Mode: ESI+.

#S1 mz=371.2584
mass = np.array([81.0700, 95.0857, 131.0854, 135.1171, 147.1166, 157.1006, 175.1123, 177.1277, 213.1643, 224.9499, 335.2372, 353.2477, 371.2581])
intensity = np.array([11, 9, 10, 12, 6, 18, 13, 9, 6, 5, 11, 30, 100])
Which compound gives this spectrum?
The ion is C24H35O3+. Class: Steroids and steroid derivatives. tR 4.9 min.
Assigned peaks: m/z 371.2581 C24H35O3+ (precursor) | m/z 353.2477 C24H33O2+ | m/z 335.2372 C24H31O+ | m/z 213.1643 C16H21+ | m/z 177.1277 C12H17O+ | m/z 175.1123 C12H15O+ | m/z 157.1006 C12H13+ | m/z 147.1166 C11H15+ | m/z 135.1171 C10H15+ | m/z 131.0854 C10H11+ | m/z 95.0857 C7H11+ | m/z 81.0700 C6H9+
Chance of each structure for C24H34O3 [M+H]+: CC(CCC(=O)O)C1CCC2C3C(=O)C=C4C=CCCC4(C)C3CCC12C (in silico) 0.05 | 3-Oxo-5beta-chola-7,9(11)-dien-24-oic Acid, CC(CCC(=O)O)C1CCC2C3=CCC4CC(=O)CCC4(C)C3=CCC21C 0.05 | not listed 0.90

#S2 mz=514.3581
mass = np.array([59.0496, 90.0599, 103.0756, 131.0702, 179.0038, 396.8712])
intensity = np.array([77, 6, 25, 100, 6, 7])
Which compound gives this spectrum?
C24H52NO10+; most likely C24H48O10 as [M+NH4]+. No structure assigned. tR 4.6 min.
Assigned peaks: m/z 131.0702 C6H11O3+ | m/z 103.0756 C5H11O2+ | m/z 59.0496 C3H7O+
Chance of each structure for C24H48O10 [M+NH4]+: CC(O)COC(C)COC(C)COC(C)COC(C)COC(C)COC(C)COC(C)C(=O)O (in silico) 0.16 | CC(O)COC(C)COC(C)COC(C)C(=O)OC(C)COC(C)COC(C)COC(C)CO 0.08 | CC(O)COC(C)COC(C)COC(C)COC(C)COC(C)COC(C)COCCC(=O)O 0.04 | not listed 0.72

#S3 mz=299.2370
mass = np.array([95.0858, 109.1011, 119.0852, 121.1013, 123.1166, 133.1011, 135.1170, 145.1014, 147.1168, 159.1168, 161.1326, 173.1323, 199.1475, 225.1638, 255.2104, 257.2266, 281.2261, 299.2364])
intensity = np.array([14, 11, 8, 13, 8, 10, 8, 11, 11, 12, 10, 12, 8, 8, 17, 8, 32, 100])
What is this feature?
The ion is C21H31O+. Class: Steroids and steroid derivatives. tR 4.9 min.
Assigned peaks: m/z 299.2364 C21H31O+ (precursor) | m/z 281.2261 C21H29+ | m/z 257.2266 C19H29+ | m/z 255.2104 C19H27+ | m/z 225.1638 C17H21+ | m/z 199.1475 C15H19+ | m/z 173.1323 C13H17+ | m/z 161.1326 C12H17+ | m/z 159.1168 C12H15+ | m/z 147.1168 C11H15+ | m/z 145.1014 C11H13+ | m/z 135.1170 C10H15+ | m/z 133.1011 C10H13+ | m/z 123.1166 C9H15+ | m/z 121.1013 C9H13+ | m/z 119.0852 C9H11+ | m/z 109.1011 C8H13+ | m/z 95.0858 C7H11+

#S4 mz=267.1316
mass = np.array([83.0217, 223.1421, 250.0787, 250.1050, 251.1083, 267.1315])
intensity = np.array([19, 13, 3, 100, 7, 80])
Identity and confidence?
C11H20N2NaO4+; most likely C11H20N2O4 as [M+Na]+. No structure assigned. tR 4.2 min.
Assigned peaks: m/z 267.1315 C11H20N2NaO4+ (precursor) | m/z 250.1050 C11H17NNaO4+ | m/z 223.1421 C10H20N2NaO2+
Chance of each structure for C11H20N2O4 [M+Na]+: 2-(carbamoylcarbamoyl)-2-ethyl-3-methylhexanoic acid, CCCC(C)C(CC)(C(=O)O)C(=O)NC(N)=O 0.25 | not listed 0.75

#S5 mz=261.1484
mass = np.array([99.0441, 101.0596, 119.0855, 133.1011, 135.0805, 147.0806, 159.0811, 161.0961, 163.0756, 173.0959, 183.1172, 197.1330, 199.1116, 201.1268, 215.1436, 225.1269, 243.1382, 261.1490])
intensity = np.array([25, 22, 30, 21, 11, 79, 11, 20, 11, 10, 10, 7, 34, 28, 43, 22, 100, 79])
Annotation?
C16H21O3+; most likely C16H20O3 as [M+H]+. No structure assigned. tR 4.3 min.
Assigned peaks: m/z 261.1490 C16H21O3+ (precursor) | m/z 243.1382 C16H19O2+ | m/z 225.1269 C16H17O+ | m/z 215.1436 C15H19O+ | m/z 201.1268 C14H17O+ | m/z 199.1116 C14H15O+ | m/z 197.1330 C15H17+ | m/z 183.1172 C14H15+ | m/z 173.0959 C12H13O+ | m/z 163.0756 C10H11O2+ | m/z 161.0961 C11H13O+ | m/z 159.0811 C11H11O+ | m/z 147.0806 C10H11O+ | m/z 135.0805 C9H11O+ | m/z 133.1011 C10H13+ | m/z 119.0855 C9H11+ | m/z 101.0596 C5H9O2+ | m/z 99.0441 C5H7O2+
Chance of each structure: CC(O)C=CC1C=CC(=O)C1=CCCCCCC(=O)O as [M+H-H2O]+ 0.07 | CC=CCC1C=CC(=O)C1=CCC1CCCC(=O)O1 as [M+H]+ 0.05 | not listed 0.88

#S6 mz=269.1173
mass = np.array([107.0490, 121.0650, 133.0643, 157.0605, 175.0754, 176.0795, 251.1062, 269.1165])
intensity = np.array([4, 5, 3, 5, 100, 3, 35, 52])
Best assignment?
The ion is C17H17O3+. tR 4.1 min.
Assigned peaks: m/z 269.1165 C17H17O3+ (precursor) | m/z 251.1062 C17H15O2+ | m/z 175.0754 C11H11O2+ | m/z 121.0650 C8H9O+
Chance of each structure: Diphenolic acid, CC(CCC(=O)O)(c1ccc(O)cc1)c1ccc(O)cc1 as [M+H-H2O]+ 0.29 | CC(=O)C(=Cc1ccc(O)cc1)Cc1ccc(O)cc1 as [M+H]+ 0.06 | not listed 0.65

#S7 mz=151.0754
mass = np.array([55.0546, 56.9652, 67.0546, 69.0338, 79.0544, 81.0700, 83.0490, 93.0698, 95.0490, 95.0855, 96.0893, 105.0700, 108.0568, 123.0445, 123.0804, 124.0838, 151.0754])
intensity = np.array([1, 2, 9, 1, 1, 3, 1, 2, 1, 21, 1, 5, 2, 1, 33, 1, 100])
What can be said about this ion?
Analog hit: 4-Methylcatechol | Cc1ccc(O)c(O)c1 | [M+H]+ | delta +26.0157 | +C2H2. Formula C9H10O2, [M+H]+. Suggests C2H2 more (two carbons and a double bond). The link is tentative. tR 4.2 min.
Assigned peaks: m/z 151.0754 C9H11O2+ (precursor) | m/z 123.0804 C8H11O+ | m/z 105.0700 C8H9+ | m/z 95.0855 C7H11+ | m/z 95.0490 C6H7O+ | m/z 93.0698 C7H9+ | m/z 83.0490 C5H7O+ | m/z 81.0700 C6H9+ | m/z 79.0544 C6H7+ | m/z 69.0338 C4H5O+ | m/z 67.0546 C5H7+ | m/z 55.0546 C4H7+

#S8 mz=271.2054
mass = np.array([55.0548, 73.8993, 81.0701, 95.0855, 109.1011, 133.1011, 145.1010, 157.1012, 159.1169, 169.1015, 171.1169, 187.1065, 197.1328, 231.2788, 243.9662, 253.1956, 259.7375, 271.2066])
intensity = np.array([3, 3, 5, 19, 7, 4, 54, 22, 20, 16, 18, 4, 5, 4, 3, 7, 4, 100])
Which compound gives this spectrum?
The ion is C19H27O+. tR 4.6 min.
Assigned peaks: m/z 271.2066 C19H27O+ (precursor) | m/z 253.1956 C19H25+ | m/z 197.1328 C15H17+ | m/z 171.1169 C13H15+ | m/z 169.1015 C13H13+ | m/z 159.1169 C12H15+ | m/z 157.1012 C12H13+ | m/z 145.1010 C11H13+ | m/z 133.1011 C10H13+ | m/z 109.1011 C8H13+ | m/z 95.0855 C7H11+ | m/z 81.0701 C6H9+ | m/z 55.0548 C4H7+

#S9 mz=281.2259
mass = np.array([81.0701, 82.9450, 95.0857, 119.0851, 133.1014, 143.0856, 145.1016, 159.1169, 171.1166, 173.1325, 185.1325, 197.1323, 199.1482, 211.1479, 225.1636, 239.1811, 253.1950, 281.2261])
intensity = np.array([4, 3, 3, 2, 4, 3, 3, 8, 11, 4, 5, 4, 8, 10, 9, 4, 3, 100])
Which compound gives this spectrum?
The ion is C21H29+. tR 4.6 min.
Assigned peaks: m/z 281.2261 C21H29+ (precursor) | m/z 253.1950 C19H25+ | m/z 225.1636 C17H21+ | m/z 211.1479 C16H19+ | m/z 199.1482 C15H19+ | m/z 197.1323 C15H17+ | m/z 185.1325 C14H17+ | m/z 173.1325 C13H17+ | m/z 171.1166 C13H15+ | m/z 159.1169 C12H15+ | m/z 145.1016 C11H13+ | m/z 143.0856 C11H11+ | m/z 133.1014 C10H13+ | m/z 119.0851 C9H11+ | m/z 95.0857 C7H11+ | m/z 81.0701 C6H9+

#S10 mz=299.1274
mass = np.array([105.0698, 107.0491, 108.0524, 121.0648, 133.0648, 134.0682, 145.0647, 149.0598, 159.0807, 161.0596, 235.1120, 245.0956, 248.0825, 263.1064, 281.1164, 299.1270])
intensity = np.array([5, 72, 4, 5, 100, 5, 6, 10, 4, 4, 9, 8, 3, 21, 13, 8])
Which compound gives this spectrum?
C18H18O4, seen as [M+H]+. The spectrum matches Enterolactone, O=C1OCC(Cc2cccc(O)c2)C1Cc1cccc(O)c1 (MSI level 2). Belongs to Lignans, neolignans and related compounds / Furanoid lignans. tR 4.3 min.
Assigned peaks: m/z 299.1270 C18H19O4+ (precursor) | m/z 281.1164 C18H17O3+ | m/z 263.1064 C18H15O2+ | m/z 245.0956 C18H13O+ | m/z 235.1120 C17H15O+ | m/z 161.0596 C10H9O2+ | m/z 159.0807 C11H11O+ | m/z 149.0598 C9H9O2+ | m/z 145.0647 C10H9O+ | m/z 133.0648 C9H9O+ | m/z 121.0648 C8H9O+ | m/z 107.0491 C7H7O+ (piece *Cc1cccc(O)c1) | m/z 105.0698 C8H9+

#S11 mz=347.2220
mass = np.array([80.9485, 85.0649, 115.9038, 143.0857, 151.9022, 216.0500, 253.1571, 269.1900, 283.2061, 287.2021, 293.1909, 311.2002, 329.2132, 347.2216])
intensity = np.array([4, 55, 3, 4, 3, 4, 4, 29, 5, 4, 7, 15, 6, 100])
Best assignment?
C21H31O4+; most likely C21H30O4 as [M+H]+. No structure assigned. Class: Steroids and steroid derivatives. tR 4.4 min.
Assigned peaks: m/z 347.2216 C21H31O4+ (precursor) | m/z 311.2002 C21H27O2+ | m/z 293.1909 C21H25O+ | m/z 283.2061 C20H27O+ | m/z 269.1900 C19H25O+ | m/z 143.0857 C11H11+ | m/z 85.0649 C5H9O+
Chance of each structure for C21H30O4 [M+H]+: CC(=O)C1CCC2C3=CC(=O)C4CC(O)CCC4(C)C3C(O)CC12C 0.11 | CC(=O)C1CCC2C3=CC(=O)C4CC(O)C(O)CC4(C)C3CCC12C 0.06 | CC(=O)C1CCC2C3C(=O)C=C4CC(O)CCC4(C)C3C(O)CC12C 0.05 | CC(=O)C1CCC2C3CC(O)C4=CC(=O)CC(O)C4(C)C3CCC12C 0.04 | not listed 0.74

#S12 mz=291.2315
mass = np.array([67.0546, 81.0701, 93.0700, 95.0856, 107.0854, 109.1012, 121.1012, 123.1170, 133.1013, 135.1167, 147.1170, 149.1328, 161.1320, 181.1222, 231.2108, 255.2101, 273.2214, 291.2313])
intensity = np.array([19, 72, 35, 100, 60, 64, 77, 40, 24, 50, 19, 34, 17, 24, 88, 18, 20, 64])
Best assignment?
The ion is C19H31O2+. tR 4.9 min.
Assigned peaks: m/z 291.2313 C19H31O2+ (precursor) | m/z 273.2214 C19H29O+ | m/z 255.2101 C19H27+ | m/z 231.2108 C17H27+ | m/z 181.1222 C11H17O2+ | m/z 161.1320 C12H17+ | m/z 149.1328 C11H17+ | m/z 147.1170 C11H15+ | m/z 135.1167 C10H15+ | m/z 133.1013 C10H13+ | m/z 123.1170 C9H15+ | m/z 121.1012 C9H13+ | m/z 109.1012 C8H13+ | m/z 107.0854 C8H11+ | m/z 95.0856 C7H11+ | m/z 93.0700 C7H9+ | m/z 81.0701 C6H9+ | m/z 67.0546 C5H7+
Chance of each structure: CC12CCC3C(CCC4CCCCC43C)C1CC(=O)OC2 as [M+H]+ 0.24 | CC1(O)CCC2C(CCC3CCCCC32C)C1CCC(=O)O as [M+H-H2O]+ 0.03 | not listed 0.73

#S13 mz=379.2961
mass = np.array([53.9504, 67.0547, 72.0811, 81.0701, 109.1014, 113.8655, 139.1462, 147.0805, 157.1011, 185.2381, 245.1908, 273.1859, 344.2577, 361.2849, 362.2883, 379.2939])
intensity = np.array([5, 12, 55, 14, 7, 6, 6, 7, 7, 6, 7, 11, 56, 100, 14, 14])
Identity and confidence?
C22H39N2O3+; most likely C22H38N2O3 as [M+H]+. No structure assigned. tR 4.6 min.
Assigned peaks: m/z 379.2939 C22H39N2O3+ (precursor) | m/z 361.2849 C22H37N2O2+ | m/z 344.2577 C22H34NO2+ | m/z 245.1908 C17H25O+ | m/z 157.1011 C12H13+ | m/z 147.0805 C10H11O+ | m/z 109.1014 C8H13+ | m/z 81.0701 C6H9+ | m/z 72.0811 C4H10N+ | m/z 67.0547 C5H7+

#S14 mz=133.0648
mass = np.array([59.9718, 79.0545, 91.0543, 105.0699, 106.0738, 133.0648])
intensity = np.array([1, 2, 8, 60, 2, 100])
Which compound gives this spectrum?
The ion is C9H9O+. tR 4.2 min.
Assigned peaks: m/z 133.0648 C9H9O+ (precursor) | m/z 105.0699 C8H9+ | m/z 91.0543 C7H7+

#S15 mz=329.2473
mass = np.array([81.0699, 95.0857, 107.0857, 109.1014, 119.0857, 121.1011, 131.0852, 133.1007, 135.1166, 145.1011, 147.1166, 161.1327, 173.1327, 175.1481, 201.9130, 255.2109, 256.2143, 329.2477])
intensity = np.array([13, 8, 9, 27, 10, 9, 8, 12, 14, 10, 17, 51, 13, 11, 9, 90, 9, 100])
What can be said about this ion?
The ion is C22H33O2+. Class: Steroids and steroid derivatives. tR 4.6 min.
Assigned peaks: m/z 329.2477 C22H33O2+ (precursor) | m/z 255.2109 C19H27+ | m/z 175.1481 C13H19+ | m/z 173.1327 C13H17+ | m/z 161.1327 C12H17+ | m/z 147.1166 C11H15+ | m/z 145.1011 C11H13+ | m/z 135.1166 C10H15+ | m/z 133.1007 C10H13+ | m/z 131.0852 C10H11+ | m/z 121.1011 C9H13+ | m/z 119.0857 C9H11+ | m/z 109.1014 C8H13+ | m/z 107.0857 C8H11+ | m/z 95.0857 C7H11+ | m/z 81.0699 C6H9+

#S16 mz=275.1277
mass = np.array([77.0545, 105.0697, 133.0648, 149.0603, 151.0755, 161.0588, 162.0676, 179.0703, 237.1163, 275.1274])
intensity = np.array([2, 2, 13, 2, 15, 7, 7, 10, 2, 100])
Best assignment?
The ion is C16H19O4+. tR 4.4 min.
Assigned peaks: m/z 275.1274 C16H19O4+ (precursor) | m/z 179.0703 C10H11O3+ | m/z 162.0676 C10H10O2+• | m/z 161.0588 C10H9O2+ | m/z 151.0755 C9H11O2+ | m/z 149.0603 C9H9O2+ | m/z 133.0648 C9H9O+ | m/z 105.0697 C8H9+

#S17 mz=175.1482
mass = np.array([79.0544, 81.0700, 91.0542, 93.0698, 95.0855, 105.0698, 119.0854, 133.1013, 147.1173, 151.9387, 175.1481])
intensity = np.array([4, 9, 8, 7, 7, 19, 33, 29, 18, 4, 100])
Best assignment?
The ion is C13H19+. tR 4.7 min.
Assigned peaks: m/z 175.1481 C13H19+ (precursor) | m/z 147.1173 C11H15+ | m/z 133.1013 C10H13+ | m/z 119.0854 C9H11+ | m/z 105.0698 C8H9+ | m/z 95.0855 C7H11+ | m/z 93.0698 C7H9+ | m/z 91.0542 C7H7+ | m/z 81.0700 C6H9+ | m/z 79.0544 C6H7+

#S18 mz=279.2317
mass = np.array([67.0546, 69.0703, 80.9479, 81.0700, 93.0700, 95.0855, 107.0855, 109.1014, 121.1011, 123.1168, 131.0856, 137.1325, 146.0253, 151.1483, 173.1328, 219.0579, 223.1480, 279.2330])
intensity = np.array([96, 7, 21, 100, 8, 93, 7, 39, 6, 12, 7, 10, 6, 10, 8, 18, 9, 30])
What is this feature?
The ion is C18H31O2+. Class: Fatty Acyls. tR 4.8 min.
Assigned peaks: m/z 279.2330 C18H31O2+ (precursor) | m/z 151.1483 C11H19+ | m/z 137.1325 C10H17+ | m/z 131.0856 C10H11+ | m/z 123.1168 C9H15+ | m/z 121.1011 C9H13+ | m/z 109.1014 C8H13+ | m/z 107.0855 C8H11+ | m/z 95.0855 C7H11+ | m/z 93.0700 C7H9+ | m/z 81.0700 C6H9+ | m/z 69.0703 C5H9+ | m/z 67.0546 C5H7+

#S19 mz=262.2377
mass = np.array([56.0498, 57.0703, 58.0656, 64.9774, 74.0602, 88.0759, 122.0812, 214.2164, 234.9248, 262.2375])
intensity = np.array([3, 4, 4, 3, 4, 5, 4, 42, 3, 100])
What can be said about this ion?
The ion is C14H32NO3+. tR 4.4 min.
Assigned peaks: m/z 262.2375 C14H32NO3+ (precursor) | m/z 214.2164 C13H28NO+ | m/z 122.0812 C4H12NO3+ | m/z 88.0759 C4H10NO+ | m/z 74.0602 C3H8NO+ | m/z 58.0656 C3H8N+ | m/z 57.0703 C4H9+ | m/z 56.0498 C3H6N+

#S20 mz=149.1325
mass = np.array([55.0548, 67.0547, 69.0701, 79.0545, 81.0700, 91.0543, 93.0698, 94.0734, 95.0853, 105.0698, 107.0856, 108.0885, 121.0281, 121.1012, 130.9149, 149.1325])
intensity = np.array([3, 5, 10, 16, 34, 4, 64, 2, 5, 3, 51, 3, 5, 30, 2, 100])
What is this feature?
The ion is C11H17+. tR 4.5 min.
Assigned peaks: m/z 149.1325 C11H17+ (precursor) | m/z 121.1012 C9H13+ | m/z 107.0856 C8H11+ | m/z 105.0698 C8H9+ | m/z 95.0853 C7H11+ | m/z 93.0698 C7H9+ | m/z 91.0543 C7H7+ | m/z 81.0700 C6H9+ | m/z 79.0545 C6H7+ | m/z 69.0701 C5H9+ | m/z 67.0547 C5H7+ | m/z 55.0548 C4H7+

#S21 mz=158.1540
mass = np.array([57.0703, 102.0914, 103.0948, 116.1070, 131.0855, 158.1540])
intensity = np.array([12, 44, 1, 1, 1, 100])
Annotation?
C9H20NO+; most likely C9H19NO as [M+H]+. No structure assigned. tR 4.6 min.
Assigned peaks: m/z 158.1540 C9H20NO+ (precursor) | m/z 102.0914 C5H12NO+ | m/z 57.0703 C4H9+

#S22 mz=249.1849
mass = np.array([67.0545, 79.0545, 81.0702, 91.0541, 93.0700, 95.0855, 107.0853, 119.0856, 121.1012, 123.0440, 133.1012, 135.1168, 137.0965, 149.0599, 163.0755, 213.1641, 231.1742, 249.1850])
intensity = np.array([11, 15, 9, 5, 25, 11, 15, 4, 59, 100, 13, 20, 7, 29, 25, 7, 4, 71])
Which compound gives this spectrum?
The ion is C16H25O2+. tR 4.4 min.
Assigned peaks: m/z 249.1850 C16H25O2+ (precursor) | m/z 213.1641 C16H21+ | m/z 163.0755 C10H11O2+ | m/z 149.0599 C9H9O2+ | m/z 137.0965 C9H13O+ | m/z 135.1168 C10H15+ | m/z 133.1012 C10H13+ | m/z 123.0440 C7H7O2+ | m/z 121.1012 C9H13+ | m/z 119.0856 C9H11+ | m/z 107.0853 C8H11+ | m/z 95.0855 C7H11+ | m/z 93.0700 C7H9+ | m/z 91.0541 C7H7+ | m/z 81.0702 C6H9+ | m/z 79.0545 C6H7+ | m/z 67.0545 C5H7+

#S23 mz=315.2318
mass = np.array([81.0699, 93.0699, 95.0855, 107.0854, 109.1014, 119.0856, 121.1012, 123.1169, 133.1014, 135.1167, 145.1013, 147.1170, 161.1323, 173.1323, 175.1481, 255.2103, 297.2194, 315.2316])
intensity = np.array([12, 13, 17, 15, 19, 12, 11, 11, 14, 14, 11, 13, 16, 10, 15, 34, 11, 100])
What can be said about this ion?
The ion is C21H31O2+. tR 4.3 min.
Assigned peaks: m/z 315.2316 C21H31O2+ (precursor) | m/z 255.2103 C19H27+ | m/z 175.1481 C13H19+ | m/z 173.1323 C13H17+ | m/z 161.1323 C12H17+ | m/z 147.1170 C11H15+ | m/z 145.1013 C11H13+ | m/z 135.1167 C10H15+ | m/z 133.1014 C10H13+ | m/z 123.1169 C9H15+ | m/z 121.1012 C9H13+ | m/z 119.0856 C9H11+ | m/z 109.1014 C8H13+ | m/z 107.0854 C8H11+ | m/z 95.0855 C7H11+ | m/z 93.0699 C7H9+ | m/z 81.0699 C6H9+

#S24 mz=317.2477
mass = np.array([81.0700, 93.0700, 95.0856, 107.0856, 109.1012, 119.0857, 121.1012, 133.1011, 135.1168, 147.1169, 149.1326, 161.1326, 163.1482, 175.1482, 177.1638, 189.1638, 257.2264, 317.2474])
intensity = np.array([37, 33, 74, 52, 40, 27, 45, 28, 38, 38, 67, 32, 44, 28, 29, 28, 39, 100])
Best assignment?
The ion is C21H33O2+. tR 4.9 min.
Assigned peaks: m/z 317.2474 C21H33O2+ (precursor) | m/z 257.2264 C19H29+ | m/z 189.1638 C14H21+ | m/z 177.1638 C13H21+ | m/z 175.1482 C13H19+ | m/z 163.1482 C12H19+ | m/z 161.1326 C12H17+ | m/z 149.1326 C11H17+ | m/z 147.1169 C11H15+ | m/z 135.1168 C10H15+ | m/z 133.1011 C10H13+ | m/z 121.1012 C9H13+ | m/z 119.0857 C9H11+ | m/z 109.1012 C8H13+ | m/z 107.0856 C8H11+ | m/z 95.0856 C7H11+ | m/z 93.0700 C7H9+ | m/z 81.0700 C6H9+

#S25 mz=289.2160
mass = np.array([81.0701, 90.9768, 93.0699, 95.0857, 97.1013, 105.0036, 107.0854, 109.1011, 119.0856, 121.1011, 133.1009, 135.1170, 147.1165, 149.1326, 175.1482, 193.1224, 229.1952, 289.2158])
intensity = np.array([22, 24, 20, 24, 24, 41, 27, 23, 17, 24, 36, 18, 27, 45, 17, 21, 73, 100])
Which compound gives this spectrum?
The ion is C19H29O2+. tR 4.3 min.
Assigned peaks: m/z 289.2158 C19H29O2+ (precursor) | m/z 229.1952 C17H25+ | m/z 193.1224 C12H17O2+ | m/z 175.1482 C13H19+ | m/z 149.1326 C11H17+ | m/z 147.1165 C11H15+ | m/z 135.1170 C10H15+ | m/z 133.1009 C10H13+ | m/z 121.1011 C9H13+ | m/z 119.0856 C9H11+ | m/z 109.1011 C8H13+ | m/z 107.0854 C8H11+ | m/z 97.1013 C7H13+ | m/z 95.0857 C7H11+ | m/z 93.0699 C7H9+ | m/z 81.0701 C6H9+

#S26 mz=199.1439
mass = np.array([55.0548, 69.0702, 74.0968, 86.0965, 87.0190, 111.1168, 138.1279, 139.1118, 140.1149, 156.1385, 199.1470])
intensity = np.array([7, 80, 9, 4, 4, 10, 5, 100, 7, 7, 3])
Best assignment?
C10H19N2O2+; most likely C10H18N2O2 as [M+H]+. No structure assigned. tR 4.2 min.
Assigned peaks: m/z 156.1385 C9H18NO+ | m/z 139.1118 C9H15O+ | m/z 138.1279 C9H16N+ | m/z 111.1168 C8H15+ | m/z 87.0190 C2H3N2O2+ | m/z 74.0968 C4H12N+ | m/z 69.0702 C5H9+ | m/z 55.0548 C4H7+
Chance of each structure for C10H18N2O2 [M+H]+: N-carbamoyl-2-ethylideneheptanamide, CC=C(CCCCC)C(=O)NC(N)=O 0.09 | 2-amino-5-hexyl-5-methyl-1,3-oxazol-4-one, CCCCCCC1(C)OC(N)=NC1=O 0.09 | not listed 0.82

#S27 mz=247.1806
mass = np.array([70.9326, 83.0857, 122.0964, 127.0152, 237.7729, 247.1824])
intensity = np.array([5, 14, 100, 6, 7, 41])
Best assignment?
C15H23N2O+; most likely C15H22N2O as [M+H]+. No structure assigned. tR 4.1 min.
Assigned peaks: m/z 247.1824 C15H23N2O+ (precursor) | m/z 122.0964 C8H12N+ | m/z 83.0857 C6H11+
Chance of each structure for C15H22N2O [M+H]+: 1-cyclohexyl-3-(4-ethylphenyl)urea, CCc1ccc(NC(=O)NC2CCCCC2)cc1 0.11 | 1-cyclohexyl-3-(3-ethylphenyl)urea, CCc1cccc(NC(=O)NC2CCCCC2)c1 0.05 | 1-cyclohexyl-3-(2-phenylethyl)urea, O=C(NCCc1ccccc1)NC1CCCCC1 0.04 | not listed 0.80

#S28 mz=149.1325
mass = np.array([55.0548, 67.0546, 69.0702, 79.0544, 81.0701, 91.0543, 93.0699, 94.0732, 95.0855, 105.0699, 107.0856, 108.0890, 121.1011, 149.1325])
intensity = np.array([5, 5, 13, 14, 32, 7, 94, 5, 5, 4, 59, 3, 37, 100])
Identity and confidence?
The ion is C11H17+. tR 4.9 min.
Assigned peaks: m/z 149.1325 C11H17+ (precursor) | m/z 121.1011 C9H13+ | m/z 107.0856 C8H11+ | m/z 105.0699 C8H9+ | m/z 95.0855 C7H11+ | m/z 93.0699 C7H9+ | m/z 91.0543 C7H7+ | m/z 81.0701 C6H9+ | m/z 79.0544 C6H7+ | m/z 69.0702 C5H9+ | m/z 67.0546 C5H7+ | m/z 55.0548 C4H7+

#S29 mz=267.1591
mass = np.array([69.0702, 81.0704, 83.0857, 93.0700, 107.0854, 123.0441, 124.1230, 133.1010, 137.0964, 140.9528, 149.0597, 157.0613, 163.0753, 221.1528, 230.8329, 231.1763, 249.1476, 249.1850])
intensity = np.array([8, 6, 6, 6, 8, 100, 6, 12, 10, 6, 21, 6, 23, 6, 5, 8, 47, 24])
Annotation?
C15H23O4+; most likely C15H22O4 as [M+H]+. No structure assigned. tR 4.4 min.
Assigned peaks: m/z 249.1476 C15H21O3+ | m/z 221.1528 C14H21O2+ | m/z 163.0753 C10H11O2+ | m/z 149.0597 C9H9O2+ | m/z 137.0964 C9H13O+ | m/z 133.1010 C10H13+ | m/z 123.0441 C7H7O2+ | m/z 107.0854 C8H11+ | m/z 93.0700 C7H9+ | m/z 83.0857 C6H11+ | m/z 81.0704 C6H9+ | m/z 69.0702 C5H9+
Chance of each structure for C15H22O4 [M+H]+: O=C(O)CCCCCCCCc1ccc(O)c(O)c1 0.22 | O=C(O)CCCCCCCCc1cc(O)cc(O)c1 (in silico) 0.03 | not listed 0.75

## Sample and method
Organism or sample type: Rattus
Instrument: Q Exactive
Preparation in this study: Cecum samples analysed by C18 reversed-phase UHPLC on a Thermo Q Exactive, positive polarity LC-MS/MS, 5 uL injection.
Material: cecum
Method: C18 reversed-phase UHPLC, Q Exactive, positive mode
Dataset: SEED - Rat Cecum
Keywords: SEED, CMI, rat, cecum
